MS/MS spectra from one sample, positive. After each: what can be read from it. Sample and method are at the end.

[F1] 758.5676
major (> 20 %):
184.0728 [C5H15NO4P+]
moderate (5–20 %):
101.0709 755.4523 756.4851 756.9931 758.5667 [C42H81NO8P+ precursor]
minor (≤ 5 %):
185.0759
-> phosphatidylcholine; PC 34:2; C42H80NO8P; [M+H]+. Only the total of carbons and double bonds is known. Retention time: 712 s.

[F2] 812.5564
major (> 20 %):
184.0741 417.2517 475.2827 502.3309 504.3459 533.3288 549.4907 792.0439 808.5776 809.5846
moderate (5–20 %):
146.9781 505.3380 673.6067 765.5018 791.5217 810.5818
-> Not annotated. Retention time: 640 s.

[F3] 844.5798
major (> 20 %):
844.5795 [C49H83NO8P+ precursor]
moderate (5–20 %):
184.0740 [C5H15NO4P+]
minor (≤ 5 %):
115.0735 117.0922 [C6H13O2+] 186.1243 233.1791 [C15H23NO+•] 389.2486 [C27H33O2+] 447.2916 [C30H39O3+] 502.3301 [C26H49NO6P+] 505.3366 563.3797 575.4992 601.5404 621.4177 679.4526 780.5474 [C48H77O6P+•] 795.5325 [C48H76O7P+ (loss of CH7NO)]
-> Level 4: C49H83NO8P+. Retention time: 633 s.

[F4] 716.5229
major (> 20 %):
575.5033 [C37H67O4+] 576.5081 599.5055 621.4855 [C34H70O7P+ (loss of C5H5NO)]
moderate (5–20 %):
120.9669 263.2341 337.2729 [C21H37O3+] 577.5173 [C37H69O4+] 600.5084 622.4839 [C33H69NO7P+ (loss of C6H6O)]
minor (≤ 5 %):
95.0877 155.0100 163.1464 184.0742 239.2376 [C16H31O+] 245.2197 306.2800 547.4673 599.4385
-> Level 3: PE 34:2 | C39H74NO8P | [M+H]+. Sum composition; the individual chains are not resolved. Retention time: 612 s.

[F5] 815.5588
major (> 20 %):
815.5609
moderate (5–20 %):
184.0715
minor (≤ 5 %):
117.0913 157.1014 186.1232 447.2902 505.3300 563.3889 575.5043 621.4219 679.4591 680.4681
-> Unknown. Retention time: 621 s.

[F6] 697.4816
major (> 20 %):
575.4969 599.5026 [C39H67O4+ (loss of H3PO4)] 600.5068
moderate (5–20 %):
95.0866 [C7H11+] 155.0111 [C3H8O5P+] 245.2266 [C18H29+] 261.2220 [C18H29O+] 263.2376 [C18H31O+] 337.2743 [C21H37O3+] 338.2813 601.5115
minor (≤ 5 %):
135.1153 163.1480 [C12H19+]
-> C39H70O8P+; most likely C39H69O8P as [M+H]+. No structure assigned. Likely class: Glycerophospholipids. Retention time: 630 s.

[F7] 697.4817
major (> 20 %):
263.2363 [C18H31O+] 599.5022 [C39H67O4+ (loss of H3PO4)] 600.5056
moderate (5–20 %):
109.1004 [C8H13+] 137.1336 [C10H17+] 149.1313 155.0103 [C3H8O5P+] 245.2266 [C18H29+] 264.2395 337.2742 [C21H37O3+] 574.4946 575.5017 [C37H67O4+] 597.4841 [C39H65O4+ (loss of H5O4P)] 601.5123 675.4468 675.9519
minor (≤ 5 %):
81.0713 87.0452 121.1022 135.1195 598.4865 695.4587
-> C39H70O8P+; most likely C39H69O8P as [M+H]+. No structure assigned. Likely class: Glycerophospholipids. Retention time: 599 s.

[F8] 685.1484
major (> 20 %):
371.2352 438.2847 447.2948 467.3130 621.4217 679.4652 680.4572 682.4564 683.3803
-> Unassigned. Retention time: 725 s.

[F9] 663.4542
major (> 20 %):
439.2041 [C26H32O4P+] 495.2656 [C30H40O4P+] 496.2689 551.3286 [C34H48O4P+] 552.3342 607.3914 [C38H56O4P+ (loss of C4H8)] 663.4489 [C42H64O4P+ precursor]
moderate (5–20 %):
313.2038 383.1356 409.7708 429.2833 438.2871 438.7877 440.2098 447.2895 496.8297 525.3510 525.8632 553.3477 608.3939 609.4025 651.7800
-> Neutral formula C42H63O4P ([M+H]+); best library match Tris(2,4-di-tert-butylphenyl)phosphate, SMILES CC(C)(C)c1ccc(OP(=O)(Oc2ccc(C(C)(C)C)cc2C(C)(C)C)Oc2ccc(C(C)(C)C)cc2C(C)(C)C)c(C(C)(C)C)c1. Compound class: Organic acids and derivatives > Organic phosphoric acids and derivatives. Retention time: 711 s.

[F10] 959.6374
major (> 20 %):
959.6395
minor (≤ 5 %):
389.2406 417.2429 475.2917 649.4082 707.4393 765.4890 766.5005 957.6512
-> Not annotated. Retention time: 693 s.

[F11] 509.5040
major (> 20 %):
254.2474 [C16H32NO+] 282.2796 [C18H36NO+]
moderate (5–20 %):
184.0700 226.2140 253.2617 255.2481 271.2722 281.2966 [C18H37N2+] 283.2812 299.3078 [C18H39N2O+] 310.3087 [C20H40NO+] 507.3329 507.5366
minor (≤ 5 %):
272.2785
-> C32H65N2O2+; most likely C32H64N2O2 as [M+H]+. No structure assigned. Likely class: Fatty Acyls. Retention time: 670 s.
Ranked candidates for C32H64N2O2 [M+H]+: N-[2-(tetradecanoylamino)ethyl]hexadecanamide, CCCCCCCCCCCCCCCC(=O)NCCNC(=O)CCCCCCCCCCCCC: 50%; none of these: 50%

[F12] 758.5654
major (> 20 %):
184.0733 [C5H15NO4P+] 755.4577 756.4822 756.9915
moderate (5–20 %):
185.0766 758.5712 [C42H81NO8P+ precursor]
minor (≤ 5 %):
755.3901
-> [M+H]+ of PC 34:2, C42H80NO8P (rule-based lipid annotation). Retention time: 750 s.

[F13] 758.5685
major (> 20 %):
184.0725 [C5H15NO4P+]
moderate (5–20 %):
185.0745 575.5045 [C37H67O4+] 756.4883 756.9941 758.5679 [C42H81NO8P+ precursor]
minor (≤ 5 %):
146.9812 576.5082 755.4526 755.5335
-> Lipid PC 34:2 (C42H80NO8P, [M+H]+); chains and positions are not fixed. Retention time: 614 s.

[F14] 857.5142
major (> 20 %):
283.0183 [C6H13NaO9P+] 857.5148 [C43H79NaO13P+ precursor]
moderate (5–20 %):
284.0221 575.5031 576.5074 597.4851
-> C43H79NaO13P+; most likely C43H79O13P as [M+Na]+. No structure assigned. Likely class: Glycerophospholipids. Retention time: 789 s.

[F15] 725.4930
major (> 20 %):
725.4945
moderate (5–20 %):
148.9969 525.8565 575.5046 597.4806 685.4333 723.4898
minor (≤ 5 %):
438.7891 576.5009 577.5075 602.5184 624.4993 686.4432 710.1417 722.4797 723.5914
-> No confident match or formula. Retention time: 764 s.

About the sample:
Source given for the study: food metagenome
Mass spectrometer: maXis
Preparation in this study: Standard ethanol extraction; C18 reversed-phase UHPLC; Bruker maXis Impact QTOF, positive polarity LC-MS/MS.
Study design: Global FoodOmics survey of grain, nut, seed and legume foods, each extracted with ethanol and profiled by untargeted LC-MS/MS. The runs compare food types; no intervention is applied.
Run details: method: C18 RP-UHPLC, positive mode, maXis Impact; material: durum wheat; extract: ethanol
Data set: GFOP - Food - Plate11 grain nut
Keywords: Global FoodOmics, GFOP, food, grain, nut, metabolome
